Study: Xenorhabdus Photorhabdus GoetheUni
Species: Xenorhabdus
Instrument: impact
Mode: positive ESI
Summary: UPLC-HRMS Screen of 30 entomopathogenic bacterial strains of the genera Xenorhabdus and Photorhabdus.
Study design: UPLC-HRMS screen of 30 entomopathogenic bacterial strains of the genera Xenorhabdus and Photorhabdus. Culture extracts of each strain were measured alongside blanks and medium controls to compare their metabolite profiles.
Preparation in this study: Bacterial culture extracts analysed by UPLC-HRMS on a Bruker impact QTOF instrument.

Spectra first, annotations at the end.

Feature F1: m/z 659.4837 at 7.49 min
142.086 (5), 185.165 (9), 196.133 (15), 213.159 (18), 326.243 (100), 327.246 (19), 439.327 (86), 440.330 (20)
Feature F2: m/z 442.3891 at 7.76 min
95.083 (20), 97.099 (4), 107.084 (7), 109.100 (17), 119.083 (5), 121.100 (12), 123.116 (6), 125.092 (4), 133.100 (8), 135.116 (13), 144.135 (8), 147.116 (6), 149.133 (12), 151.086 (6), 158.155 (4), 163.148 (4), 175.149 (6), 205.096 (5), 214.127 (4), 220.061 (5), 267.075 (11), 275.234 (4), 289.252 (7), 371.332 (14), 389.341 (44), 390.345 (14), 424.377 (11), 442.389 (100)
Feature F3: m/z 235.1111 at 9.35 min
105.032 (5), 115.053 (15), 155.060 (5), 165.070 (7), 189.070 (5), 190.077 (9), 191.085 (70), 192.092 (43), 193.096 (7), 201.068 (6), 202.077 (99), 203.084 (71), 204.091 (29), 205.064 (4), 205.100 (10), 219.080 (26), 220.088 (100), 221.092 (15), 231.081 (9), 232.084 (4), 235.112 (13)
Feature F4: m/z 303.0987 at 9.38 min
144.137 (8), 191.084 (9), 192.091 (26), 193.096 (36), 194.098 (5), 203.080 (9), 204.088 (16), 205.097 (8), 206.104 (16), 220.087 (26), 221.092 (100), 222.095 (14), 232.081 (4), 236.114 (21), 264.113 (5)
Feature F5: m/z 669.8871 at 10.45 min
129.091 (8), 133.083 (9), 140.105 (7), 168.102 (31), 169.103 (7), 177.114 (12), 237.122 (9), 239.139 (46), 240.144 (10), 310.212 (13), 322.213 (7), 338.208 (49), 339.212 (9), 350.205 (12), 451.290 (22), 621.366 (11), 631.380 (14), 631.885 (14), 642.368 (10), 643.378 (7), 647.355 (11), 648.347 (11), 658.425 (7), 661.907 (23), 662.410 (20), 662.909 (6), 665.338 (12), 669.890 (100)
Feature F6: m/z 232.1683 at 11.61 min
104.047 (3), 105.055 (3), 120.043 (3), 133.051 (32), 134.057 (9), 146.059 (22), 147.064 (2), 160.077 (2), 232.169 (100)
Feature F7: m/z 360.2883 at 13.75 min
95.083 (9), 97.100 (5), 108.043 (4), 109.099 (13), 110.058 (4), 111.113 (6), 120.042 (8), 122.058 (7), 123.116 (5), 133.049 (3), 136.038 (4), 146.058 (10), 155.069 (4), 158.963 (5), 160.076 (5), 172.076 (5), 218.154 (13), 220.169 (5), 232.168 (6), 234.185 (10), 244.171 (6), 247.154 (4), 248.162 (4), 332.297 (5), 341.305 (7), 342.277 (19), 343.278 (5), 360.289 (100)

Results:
F1 (659.4837): C36H63N6O5+; most likely C36H62N6O5 as [M+H]+. No structure assigned. Likely class: Carboxylic acids and derivatives. (p = 0.96).
Annotated peaks: m/z 196.133 C11H18NO2+; m/z 185.165 C10H21N2O+; m/z 142.086 C7H12NO2+
Possible structures for C36H62N6O5 [M+H]+ (probability): Rhabdopeptide M, CNC(C(=O)NC(C(=O)N(C)C(C(=O)N(C)C(C(=O)NC(C(=O)NCCc1ccccc1)C(C)C)C(C)C)C(C)C)C(C)C)C(C)C, p=0.24; Rhabdopeptide N, CNC(C(=O)NC(C(=O)N(C)C(C(=O)NC(C(=O)N(C)C(C(=O)NCCc1ccccc1)C(C)C)C(C)C)C(C)C)C(C)C)C(C)C, p=0.04; CC(C)C(N)C(=O)N(C)C(C(=O)N(C)C(C(=O)N(C)C(C(=O)NC(C(=O)NCCc1ccccc1)C(C)C)C(C)C)C(C)C)C(C)C (in silico), p=0.03; none of these, p=0.69
F2 (442.3891): Formula C26H51NO4 ([M+H]+), rings plus double bonds: 2. No structure assigned.
Annotated peaks: m/z 442.389 precursor; m/z 424.377 C26H50NO3+ (H2O lost); m/z 389.341 C26H45O2+ (2 H2O + NH3 lost); m/z 163.148 C12H19+; m/z 149.133 C11H17+; m/z 147.116 C11H15+; m/z 144.135 C8H18NO+; m/z 135.116 C10H15+; m/z 133.100 C10H13+; m/z 123.116 C9H15+; m/z 121.100 C9H13+; m/z 119.083 C9H11+; m/z 109.100 C8H13+; m/z 107.084 C8H11+; m/z 97.099 C7H13+; m/z 95.083 C7H11+
F3 (235.1111): The ion is C17H15O+. (p = 1.00).
Annotated peaks: m/z 219.080 C16H11O+ (CH4 lost); m/z 205.100 C16H13+ (CH2O lost); m/z 205.064 C15H9O+ (C2H6 lost); m/z 203.084 C16H11+ (CH4O lost); m/z 201.068 C16H9+ (CH6O lost); m/z 191.085 C15H11+ (C2H4O lost); m/z 189.070 C15H9+ (C2H6O lost); m/z 165.070 C13H9+ (C4H6O lost); m/z 115.053 C9H7+; m/z 105.032 C7H5O+
F4 (303.0987): The ion is C18H16NaO3+. This ion alone may not settle the call.
Annotated peaks: m/z 191.084 C15H11+
F5 (669.8871): Unknown.
F6 (232.1683): C15H22NO+; most likely C15H21NO as [M+H]+. No structure assigned.
Annotated peaks: m/z 232.169 precursor; m/z 146.059 C9H8NO+ (C6H14 lost); m/z 134.057 C8H8NO+ (C7H14 lost); m/z 120.043 C7H6NO+; m/z 104.047 C7H6N+
Possible structures for C15H21NO [M+H]+ (probability): 2-octyl-1,3-benzoxazole, CCCCCCCCc1nc2ccccc2o1, p=0.49; none of these, p=0.51
F7 (360.2883): Best ion formula, uncertain: C23H38NO2+.
Annotated peaks: m/z 360.289 precursor; m/z 342.277 C23H36NO+ (H2O lost); m/z 248.162 C15H22NO2+; m/z 234.185 C15H24NO+; m/z 232.168 C15H22NO+; m/z 220.169 C14H22NO+; m/z 218.154 C14H20NO+; m/z 172.076 C11H10NO+; m/z 146.058 C9H8NO+; m/z 136.038 C7H6NO2+; m/z 123.116 C9H15+; m/z 122.058 C7H8NO+; m/z 120.042 C7H6NO+; m/z 110.058 C6H8NO+; m/z 109.099 C8H13+; m/z 108.043 C6H6NO+; m/z 97.100 C7H13+; m/z 95.083 C7H11+
